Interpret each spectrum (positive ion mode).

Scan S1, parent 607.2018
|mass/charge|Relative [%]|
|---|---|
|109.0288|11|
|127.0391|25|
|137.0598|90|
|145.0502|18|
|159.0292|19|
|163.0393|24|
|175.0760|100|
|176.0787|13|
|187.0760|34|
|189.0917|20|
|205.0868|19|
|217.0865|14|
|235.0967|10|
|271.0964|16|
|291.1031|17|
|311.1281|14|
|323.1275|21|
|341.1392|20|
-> Ion C29H35O14+, likely [M+H]+ of C29H34O14; structure open. Likely class: Lignan glycosides. Retention 4.2 min.
Structure candidates for C29H34O14 [M+H]+, most likely first: COc1cc(C2OCC3C(c4ccc(OC5OC(COC(=O)CC(=O)O)C(O)C(O)C5O)c(OC)c4)OCC23)ccc1O (in silico), p=0.15; something else, p=0.85

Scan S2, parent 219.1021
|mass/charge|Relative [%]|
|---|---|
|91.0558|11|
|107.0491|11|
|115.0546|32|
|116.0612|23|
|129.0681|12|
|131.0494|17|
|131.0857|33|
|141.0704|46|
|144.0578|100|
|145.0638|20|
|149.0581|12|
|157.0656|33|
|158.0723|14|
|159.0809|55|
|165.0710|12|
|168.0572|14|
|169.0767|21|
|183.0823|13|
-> Ion formula C13H15O3+; adduct and structure open. Retention 4.3 min.

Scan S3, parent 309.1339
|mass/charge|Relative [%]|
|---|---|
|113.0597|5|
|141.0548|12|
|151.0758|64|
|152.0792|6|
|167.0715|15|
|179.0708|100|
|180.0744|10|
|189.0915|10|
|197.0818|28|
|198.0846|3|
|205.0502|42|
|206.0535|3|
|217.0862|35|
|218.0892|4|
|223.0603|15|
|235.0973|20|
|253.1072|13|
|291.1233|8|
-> Main product ions: 179.0708 C10H11O3+, 151.0758 C9H11O2+. Ion C16H21O6+, likely [M+H]+ of C16H20O6; structure open. Retention 4.5 min.

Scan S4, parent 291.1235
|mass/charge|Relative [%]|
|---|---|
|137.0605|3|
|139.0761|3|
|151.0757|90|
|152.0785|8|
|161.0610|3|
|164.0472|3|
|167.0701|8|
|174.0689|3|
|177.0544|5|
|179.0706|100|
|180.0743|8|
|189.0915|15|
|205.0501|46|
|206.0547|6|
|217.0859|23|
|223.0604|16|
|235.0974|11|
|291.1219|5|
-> Ion formula C16H19O5+; adduct and structure open. Retention 4.5 min.

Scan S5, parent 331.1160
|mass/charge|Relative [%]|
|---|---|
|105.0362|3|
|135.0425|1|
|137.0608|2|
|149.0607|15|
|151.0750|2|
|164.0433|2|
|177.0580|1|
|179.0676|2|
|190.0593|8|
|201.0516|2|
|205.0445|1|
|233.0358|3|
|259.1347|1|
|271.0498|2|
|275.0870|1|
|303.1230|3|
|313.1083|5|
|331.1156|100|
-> Ion C16H20NaO6+, likely [M+Na]+ of C16H20O6; structure open. Another ion of the same compound would help confirm this. Retention 4.5 min.

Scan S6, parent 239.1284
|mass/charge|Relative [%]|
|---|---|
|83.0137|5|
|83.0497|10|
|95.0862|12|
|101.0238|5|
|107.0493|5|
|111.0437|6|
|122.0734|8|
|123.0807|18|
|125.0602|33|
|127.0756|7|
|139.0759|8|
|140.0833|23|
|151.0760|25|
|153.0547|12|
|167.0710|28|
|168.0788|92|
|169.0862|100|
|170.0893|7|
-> Ion C13H19O4+, likely [M+H]+ of C13H18O4; structure open. Likely class: Pyrans. Retention 4.6 min.

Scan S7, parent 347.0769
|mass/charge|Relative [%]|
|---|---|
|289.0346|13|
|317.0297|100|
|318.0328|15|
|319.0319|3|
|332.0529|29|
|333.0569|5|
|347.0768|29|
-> [M+H]+ of C17H14O8: COc1c(O)c(OC)c2oc(-c3ccc(O)c(O)c3)cc(=O)c2c1O, or an isomer much like it. Likely class: Flavonoids. Retention 4.7 min.

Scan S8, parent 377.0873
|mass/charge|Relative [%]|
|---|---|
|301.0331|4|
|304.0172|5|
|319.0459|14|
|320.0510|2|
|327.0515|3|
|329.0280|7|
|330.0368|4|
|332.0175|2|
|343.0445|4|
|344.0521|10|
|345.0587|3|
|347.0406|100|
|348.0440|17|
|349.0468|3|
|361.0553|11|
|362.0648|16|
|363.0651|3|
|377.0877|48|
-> Ion C18H17O9+, likely [M+H]+ of C18H16O9; structure open. Likely class: Flavonoids. Retention 4.8 min.

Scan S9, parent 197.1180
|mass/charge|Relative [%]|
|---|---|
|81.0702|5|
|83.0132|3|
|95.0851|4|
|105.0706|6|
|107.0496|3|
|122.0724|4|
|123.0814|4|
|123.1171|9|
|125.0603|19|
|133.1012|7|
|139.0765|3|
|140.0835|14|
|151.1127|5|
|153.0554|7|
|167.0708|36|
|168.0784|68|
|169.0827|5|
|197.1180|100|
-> Peaks explained: 125.0603 C7H9O2+, 123.1171 C9H15+. Ion formula C11H17O3+; adduct and structure open. Retention 4.9 min.

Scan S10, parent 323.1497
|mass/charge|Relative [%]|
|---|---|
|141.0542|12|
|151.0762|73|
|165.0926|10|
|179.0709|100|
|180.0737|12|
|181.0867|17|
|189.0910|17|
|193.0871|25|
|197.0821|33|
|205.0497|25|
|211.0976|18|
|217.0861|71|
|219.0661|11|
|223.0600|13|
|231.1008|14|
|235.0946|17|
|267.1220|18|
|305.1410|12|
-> Ion C17H23O6+, likely [M+H]+ of C17H22O6; structure open. Retention 4.9 min.

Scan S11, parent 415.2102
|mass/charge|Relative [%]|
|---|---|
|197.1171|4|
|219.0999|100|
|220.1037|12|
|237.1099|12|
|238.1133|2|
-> Ion formula C22H32NaO6+; adduct and structure open. Likely class: Pyrans. Retention 4.9 min.

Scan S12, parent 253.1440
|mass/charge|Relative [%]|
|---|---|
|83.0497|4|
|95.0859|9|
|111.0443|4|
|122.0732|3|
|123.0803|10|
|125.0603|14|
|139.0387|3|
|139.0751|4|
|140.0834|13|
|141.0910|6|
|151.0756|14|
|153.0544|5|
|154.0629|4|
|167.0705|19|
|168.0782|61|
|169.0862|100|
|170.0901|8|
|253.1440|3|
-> Ion C14H21O4+, likely [M+H]+ of C14H20O4; structure open. Likely class: Pyrans. Retention 5.0 min.

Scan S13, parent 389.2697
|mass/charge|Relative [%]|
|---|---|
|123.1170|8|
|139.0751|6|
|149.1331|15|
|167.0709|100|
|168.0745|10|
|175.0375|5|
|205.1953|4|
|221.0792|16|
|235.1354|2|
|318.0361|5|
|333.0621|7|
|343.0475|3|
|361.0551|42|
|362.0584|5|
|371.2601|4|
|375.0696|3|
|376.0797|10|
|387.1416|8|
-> Ion formula C24H37O4+; adduct and structure open. Retention 5.2 min.

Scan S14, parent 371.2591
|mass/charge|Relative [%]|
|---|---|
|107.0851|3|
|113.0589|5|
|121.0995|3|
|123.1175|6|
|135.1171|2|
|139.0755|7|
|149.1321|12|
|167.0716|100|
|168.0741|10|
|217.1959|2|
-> Fragments: 149.1321 C11H17+, 139.0755 C8H11O2+, 123.1175 C9H15+. Ion formula C24H35O3+; adduct and structure open. Likely class: Prenol lipids. Retention 5.2 min.

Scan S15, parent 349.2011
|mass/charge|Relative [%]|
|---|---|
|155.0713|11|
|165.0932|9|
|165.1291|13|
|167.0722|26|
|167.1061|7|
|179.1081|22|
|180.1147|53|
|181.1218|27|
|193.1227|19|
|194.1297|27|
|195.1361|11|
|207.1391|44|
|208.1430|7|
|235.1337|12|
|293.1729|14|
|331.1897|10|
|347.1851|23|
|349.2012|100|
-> Ion formula C20H29O5+; adduct and structure open. Retention 5.3 min.

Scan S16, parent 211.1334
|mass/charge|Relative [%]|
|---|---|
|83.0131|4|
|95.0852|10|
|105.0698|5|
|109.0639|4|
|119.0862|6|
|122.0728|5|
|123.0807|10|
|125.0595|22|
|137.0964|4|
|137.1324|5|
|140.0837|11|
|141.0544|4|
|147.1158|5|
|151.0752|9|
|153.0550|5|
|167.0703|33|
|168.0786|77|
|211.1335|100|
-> Ion C12H19O3+, likely [M+H]+ of C12H18O3; structure open. Retention 5.4 min.
Structure candidates for C12H18O3 [M+H]+, most likely first: CCCC(C)c1oc(=O)c(C)c(O)c1C (in silico), p=0.05; Elijopyrone A, Cc1cc(CC(C)C)c(=O)oc1C(C)O, p=0.05; something else, p=0.90

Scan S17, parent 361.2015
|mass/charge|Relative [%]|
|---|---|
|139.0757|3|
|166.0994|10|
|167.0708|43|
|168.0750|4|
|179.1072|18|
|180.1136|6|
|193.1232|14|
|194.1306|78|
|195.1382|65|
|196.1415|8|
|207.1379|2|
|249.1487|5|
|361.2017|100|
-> Peaks explained: 195.1382 C12H19O2+, 179.1072 C11H15O2+. Ion formula C21H29O5+; adduct and structure open. Retention 5.6 min.

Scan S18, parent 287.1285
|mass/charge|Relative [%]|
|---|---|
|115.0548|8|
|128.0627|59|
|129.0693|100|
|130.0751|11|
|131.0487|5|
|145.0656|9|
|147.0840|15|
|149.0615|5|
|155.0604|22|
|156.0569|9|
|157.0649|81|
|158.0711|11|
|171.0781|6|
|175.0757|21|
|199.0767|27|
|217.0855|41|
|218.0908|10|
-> Ion formula C17H19O4+; adduct and structure open. Retention 5.6 min.
Structure candidates for C17H18O4 [M+H]+, most likely first: C=C(COC(=O)C(C)C)c1cc2cc(C(C)=O)ccc2o1 (in silico), p=0.12; something else, p=0.88

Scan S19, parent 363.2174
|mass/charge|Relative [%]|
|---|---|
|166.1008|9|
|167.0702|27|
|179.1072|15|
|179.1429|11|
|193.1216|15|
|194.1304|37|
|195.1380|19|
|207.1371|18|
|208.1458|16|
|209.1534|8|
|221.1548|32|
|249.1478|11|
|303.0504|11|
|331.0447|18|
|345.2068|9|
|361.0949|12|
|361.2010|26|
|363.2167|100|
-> Fragments: 249.1478 C15H21O3+, 221.1548 C14H21O2+, 195.1380 C12H19O2+, 193.1216 C12H17O2+, 179.1429 C12H19O+, 179.1072 C11H15O2+. Ion C21H31O5+, likely [M+H]+ of C21H30O5; structure open. Retention 5.7 min.

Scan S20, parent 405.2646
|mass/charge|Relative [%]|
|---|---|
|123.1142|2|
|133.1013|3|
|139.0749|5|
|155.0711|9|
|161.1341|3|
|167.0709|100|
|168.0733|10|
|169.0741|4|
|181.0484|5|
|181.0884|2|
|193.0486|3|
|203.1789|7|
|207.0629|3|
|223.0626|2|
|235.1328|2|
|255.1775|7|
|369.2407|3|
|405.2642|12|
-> Ion formula C24H37O5+; adduct and structure open. Retention 5.7 min.
Structure candidates, most likely first: Antroquinonol P, COC1=C(OC)C(O)C(CC=C(C)CCC=C(C)CC(O)C=C(C)CO)C(C)C1=O as [M+H-H2O]+, p=0.15; CCCCc1ccc(COC2C(C(C)=O)OC3OC(C)(C)OC32)cc1CCCC as [M+H]+, p=0.06; something else, p=0.79

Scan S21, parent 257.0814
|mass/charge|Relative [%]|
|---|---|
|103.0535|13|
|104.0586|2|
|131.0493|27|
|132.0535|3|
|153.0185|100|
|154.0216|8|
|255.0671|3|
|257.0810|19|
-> Assigned ions: 153.0185 C7H5O4+, 131.0493 C9H7O+, 103.0535 C8H7+. C15H12O4, seen as [M+H]+. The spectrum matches Pinocembrin, O=C1CC(c2ccccc2)Oc2cc(O)cc(O)c21 (MSI level 2). Isomers are not excluded. Class: Phenylpropanoids and polyketides > Flavonoids. Retention 5.8 min.

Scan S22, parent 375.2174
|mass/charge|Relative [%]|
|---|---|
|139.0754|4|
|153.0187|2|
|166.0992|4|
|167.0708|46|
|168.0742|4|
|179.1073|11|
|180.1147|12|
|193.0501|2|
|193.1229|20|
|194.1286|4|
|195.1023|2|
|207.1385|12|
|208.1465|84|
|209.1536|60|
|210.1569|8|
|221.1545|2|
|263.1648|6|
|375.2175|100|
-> Ion C22H31O5+, likely [M+H]+ of C22H30O5; structure open. Retention 5.9 min.

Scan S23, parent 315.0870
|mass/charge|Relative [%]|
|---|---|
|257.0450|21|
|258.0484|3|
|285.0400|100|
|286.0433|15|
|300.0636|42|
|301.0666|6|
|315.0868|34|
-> Ion formula C17H15O6+; adduct and structure open. Likely class: Flavonoids. Retention 5.9 min.

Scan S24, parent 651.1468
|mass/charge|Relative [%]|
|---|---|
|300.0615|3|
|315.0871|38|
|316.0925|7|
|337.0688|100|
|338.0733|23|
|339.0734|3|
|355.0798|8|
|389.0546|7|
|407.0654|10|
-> Assigned ions: 337.0688 C17H14NaO6+, 315.0871 C17H15O6+. Ion formula C34H28NaO12+; adduct and structure open. Likely class: Isoflavonoids. Retention 6.0 min.

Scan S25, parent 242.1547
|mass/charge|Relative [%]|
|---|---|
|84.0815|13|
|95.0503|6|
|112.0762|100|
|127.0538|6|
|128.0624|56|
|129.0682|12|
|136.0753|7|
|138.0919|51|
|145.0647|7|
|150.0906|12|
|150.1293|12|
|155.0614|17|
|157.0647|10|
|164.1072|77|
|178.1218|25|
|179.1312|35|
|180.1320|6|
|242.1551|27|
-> Ion formula C16H20NO+; adduct and structure open. Likely class: Piperidines. Retention 6.1 min.

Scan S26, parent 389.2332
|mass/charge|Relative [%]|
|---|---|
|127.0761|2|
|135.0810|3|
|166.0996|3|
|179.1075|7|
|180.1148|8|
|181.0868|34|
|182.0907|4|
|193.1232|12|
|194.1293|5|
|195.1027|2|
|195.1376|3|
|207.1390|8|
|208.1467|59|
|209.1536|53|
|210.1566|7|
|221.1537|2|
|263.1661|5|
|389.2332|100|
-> Ion C23H33O5+, likely [M+H]+ of C23H32O5; structure open. Likely class: Pyrans. Retention 6.1 min.

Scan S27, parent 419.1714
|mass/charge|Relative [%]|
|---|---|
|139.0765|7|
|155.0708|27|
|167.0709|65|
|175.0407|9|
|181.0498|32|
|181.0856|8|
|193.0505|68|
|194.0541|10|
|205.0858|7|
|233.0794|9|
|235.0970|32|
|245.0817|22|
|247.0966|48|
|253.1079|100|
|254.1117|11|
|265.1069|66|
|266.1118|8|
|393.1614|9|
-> Ion C22H27O8+, likely [M+H]+ of C22H26O8; structure open. Retention 6.2 min.

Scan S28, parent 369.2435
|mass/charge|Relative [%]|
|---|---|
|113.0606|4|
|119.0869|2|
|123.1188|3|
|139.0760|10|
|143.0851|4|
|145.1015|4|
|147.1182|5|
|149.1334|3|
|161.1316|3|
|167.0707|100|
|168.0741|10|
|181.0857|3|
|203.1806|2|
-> Peaks explained: 143.0851 C11H11+, 139.0760 C8H11O2+, 113.0606 C6H9O2+. Level 4: C24H33O3+. Retention 6.3 min.

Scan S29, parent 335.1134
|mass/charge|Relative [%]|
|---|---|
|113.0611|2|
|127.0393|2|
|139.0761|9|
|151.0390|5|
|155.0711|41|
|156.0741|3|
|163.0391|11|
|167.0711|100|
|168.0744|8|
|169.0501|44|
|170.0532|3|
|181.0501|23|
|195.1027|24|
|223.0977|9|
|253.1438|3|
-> Ion C17H19O7+, likely [M+H]+ of C17H18O7; structure open. Retention 6.3 min.
Structure candidates for C17H18O7 [M+H]+, most likely first: CCc1oc(=O)c(Cc2c(O)cc(O)c(C(C)=O)c2O)c(O)c1C (in silico), p=0.12; something else, p=0.88

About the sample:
Source given for the study: food metagenome
Instrument: maXis
Study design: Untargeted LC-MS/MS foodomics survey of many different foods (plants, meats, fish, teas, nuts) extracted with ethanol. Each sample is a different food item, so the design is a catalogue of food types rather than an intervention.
Run details: method: C18 RP-UHPLC, positive mode, Bruker maXis Impact; food type: Curry_plant; material: curry plant; setting: food; extract: ethanol
Project: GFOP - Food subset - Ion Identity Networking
